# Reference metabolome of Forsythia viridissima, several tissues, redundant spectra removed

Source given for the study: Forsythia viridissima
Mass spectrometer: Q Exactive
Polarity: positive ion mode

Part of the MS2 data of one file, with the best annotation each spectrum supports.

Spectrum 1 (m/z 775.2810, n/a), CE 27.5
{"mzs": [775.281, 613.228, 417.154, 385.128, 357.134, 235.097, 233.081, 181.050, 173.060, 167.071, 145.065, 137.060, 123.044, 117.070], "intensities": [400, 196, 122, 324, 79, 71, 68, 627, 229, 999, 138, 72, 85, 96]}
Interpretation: Ion formula C38H47O17+; adduct and structure open. Class: Lignan glycosides. Confidence 0.97.
Peak formulas, by exact mass: m/z 775.281 precursor; m/z 613.228 C32H37O12+; m/z 417.154 C22H25O8+; m/z 385.128 C21H21O7+; m/z 357.134 C20H21O6+; m/z 235.097 C13H15O4+; m/z 233.081 C13H13O4+; m/z 181.050 C9H9O4+; m/z 173.060 C11H9O2+; m/z 167.071 C9H11O3+; m/z 145.065 C10H9O+; m/z 137.060 C8H9O2+; m/z 123.044 C7H7O2+; m/z 117.070 C9H9+

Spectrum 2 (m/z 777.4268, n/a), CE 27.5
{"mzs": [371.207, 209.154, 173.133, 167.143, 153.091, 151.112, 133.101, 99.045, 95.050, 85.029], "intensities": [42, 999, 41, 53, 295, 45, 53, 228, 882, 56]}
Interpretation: Ion formula C38H65O16+; adduct and structure open. Confidence 0.93.
Peak formulas, by exact mass: m/z 371.207 C19H31O7+; m/z 209.154 C13H21O2+; m/z 173.133 C13H17+; m/z 167.143 C11H19O+; m/z 153.091 C9H13O2+; m/z 151.112 C10H15O+; m/z 133.101 C10H13+; m/z 99.045 C5H7O2+; m/z 95.050 C6H7O+; m/z 85.029 C4H5O2+

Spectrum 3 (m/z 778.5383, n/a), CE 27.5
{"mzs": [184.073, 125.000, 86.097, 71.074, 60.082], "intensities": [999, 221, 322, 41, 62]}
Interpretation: [M+H]+ of PC 36:6, C44H76NO8P (rule-based lipid annotation).
Peak formulas, by exact mass: m/z 184.073 C5H15NO4P+; m/z 125.000 C2H6O4P+; m/z 86.097 C5H12N+; m/z 60.082 C3H10N+

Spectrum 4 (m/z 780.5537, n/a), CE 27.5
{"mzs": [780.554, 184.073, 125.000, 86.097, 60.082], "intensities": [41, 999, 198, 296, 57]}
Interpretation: [M+H]+ of PC 36:5, C44H78NO8P (rule-based lipid annotation).
Peak formulas, by exact mass: m/z 780.554 precursor; m/z 184.073 C5H15NO4P+; m/z 125.000 C2H6O4P+; m/z 86.097 C5H12N+; m/z 60.082 C3H10N+

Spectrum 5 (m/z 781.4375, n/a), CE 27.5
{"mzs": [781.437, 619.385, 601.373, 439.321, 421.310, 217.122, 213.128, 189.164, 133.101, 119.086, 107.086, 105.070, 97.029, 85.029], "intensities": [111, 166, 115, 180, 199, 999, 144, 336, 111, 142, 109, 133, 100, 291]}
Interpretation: C41H65O14+; most likely C41H64O14 as [M+H]+. No structure assigned. Confidence 0.92.
Peak formulas, by exact mass: m/z 781.437 precursor; m/z 619.385 C35H55O9+; m/z 601.373 C35H53O8+; m/z 439.321 C29H43O3+; m/z 217.122 C14H17O2+; m/z 213.128 C15H17O+; m/z 189.164 C14H21+; m/z 133.101 C10H13+; m/z 119.086 C9H11+; m/z 107.086 C8H11+; m/z 105.070 C8H9+; m/z 97.029 C5H5O2+; m/z 85.029 C4H5O2+

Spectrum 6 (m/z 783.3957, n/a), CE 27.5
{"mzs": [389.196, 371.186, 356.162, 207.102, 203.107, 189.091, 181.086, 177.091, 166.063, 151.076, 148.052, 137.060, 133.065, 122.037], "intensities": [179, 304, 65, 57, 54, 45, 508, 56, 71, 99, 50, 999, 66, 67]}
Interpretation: No annotation.

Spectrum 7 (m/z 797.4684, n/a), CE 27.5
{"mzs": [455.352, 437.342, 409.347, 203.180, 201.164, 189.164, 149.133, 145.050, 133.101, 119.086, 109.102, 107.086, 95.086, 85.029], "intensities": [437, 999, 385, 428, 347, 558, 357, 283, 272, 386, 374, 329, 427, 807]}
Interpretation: C42H69O14+; most likely C42H68O14 as [M+H]+. No structure assigned. Class: Prenol lipids. Confidence 0.98.
Peak formulas, by exact mass: m/z 455.352 C30H47O3+; m/z 437.342 C30H45O2+; m/z 409.347 C29H45O+; m/z 203.180 C15H23+; m/z 201.164 C15H21+; m/z 189.164 C14H21+; m/z 149.133 C11H17+; m/z 145.050 C6H9O4+; m/z 133.101 C10H13+; m/z 119.086 C9H11+; m/z 109.102 C8H13+; m/z 107.086 C8H11+; m/z 95.086 C7H11+; m/z 85.029 C4H5O2+

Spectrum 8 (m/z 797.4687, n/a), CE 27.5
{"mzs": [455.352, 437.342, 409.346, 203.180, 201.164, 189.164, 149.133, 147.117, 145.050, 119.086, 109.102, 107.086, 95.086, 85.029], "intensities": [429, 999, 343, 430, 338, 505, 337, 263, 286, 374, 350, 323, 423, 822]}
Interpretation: C42H69O14+; most likely C42H68O14 as [M+H]+. No structure assigned. Class: Prenol lipids. Confidence 0.98.
Peak formulas, by exact mass: m/z 455.352 C30H47O3+; m/z 437.342 C30H45O2+; m/z 409.346 C29H45O+; m/z 203.180 C15H23+; m/z 201.164 C15H21+; m/z 189.164 C14H21+; m/z 149.133 C11H17+; m/z 147.117 C11H15+; m/z 145.050 C6H9O4+; m/z 119.086 C9H11+; m/z 109.102 C8H13+; m/z 107.086 C8H11+; m/z 95.086 C7H11+; m/z 85.029 C4H5O2+

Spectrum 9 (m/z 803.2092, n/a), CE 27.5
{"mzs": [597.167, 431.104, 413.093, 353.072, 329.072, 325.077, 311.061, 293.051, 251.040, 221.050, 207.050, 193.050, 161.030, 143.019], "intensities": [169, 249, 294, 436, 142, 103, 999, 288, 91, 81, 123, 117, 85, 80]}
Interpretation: Unassigned.

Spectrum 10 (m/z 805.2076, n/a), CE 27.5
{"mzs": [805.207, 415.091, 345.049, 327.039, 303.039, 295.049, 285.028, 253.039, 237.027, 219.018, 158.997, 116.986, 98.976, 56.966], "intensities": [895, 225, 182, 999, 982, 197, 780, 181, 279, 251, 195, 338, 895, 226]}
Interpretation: No annotation.

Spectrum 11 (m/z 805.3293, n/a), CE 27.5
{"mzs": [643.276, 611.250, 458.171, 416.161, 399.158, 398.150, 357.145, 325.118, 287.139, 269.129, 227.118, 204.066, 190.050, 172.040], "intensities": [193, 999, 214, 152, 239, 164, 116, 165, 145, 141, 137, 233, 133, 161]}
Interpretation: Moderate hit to Ep-PxB-5, c1(Cc2[nH]c3c(c2C)C(=O)C(C(=O)OC)C3c2[nH]c(C=C3NC(=O)C(C=C)=C3C)c(C)c2CCC(=O)O)[nH]c(C=O)c(C)c1CCOC1OC(CO)C(O)C(O)C1O; C41H48N4O13 as [M+H]+. The formula is firmer than the structure.
Peak formulas, by exact mass: m/z 458.171 C26H24N3O5+; m/z 416.161 C24H22N3O4+; m/z 399.158 C24H21N3O3+•; m/z 398.150 C24H20N3O3+; m/z 357.145 C19H21N2O5+; m/z 325.118 C18H17N2O4+; m/z 287.139 C16H19N2O3+; m/z 269.129 C16H17N2O2+; m/z 227.118 C14H15N2O+; m/z 204.066 C11H10NO3+; m/z 190.050 C10H8NO3+

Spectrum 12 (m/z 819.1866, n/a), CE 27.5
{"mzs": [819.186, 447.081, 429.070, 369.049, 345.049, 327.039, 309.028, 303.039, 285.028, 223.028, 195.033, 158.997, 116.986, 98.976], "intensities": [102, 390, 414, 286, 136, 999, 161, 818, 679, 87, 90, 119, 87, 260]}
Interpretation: Not annotated.
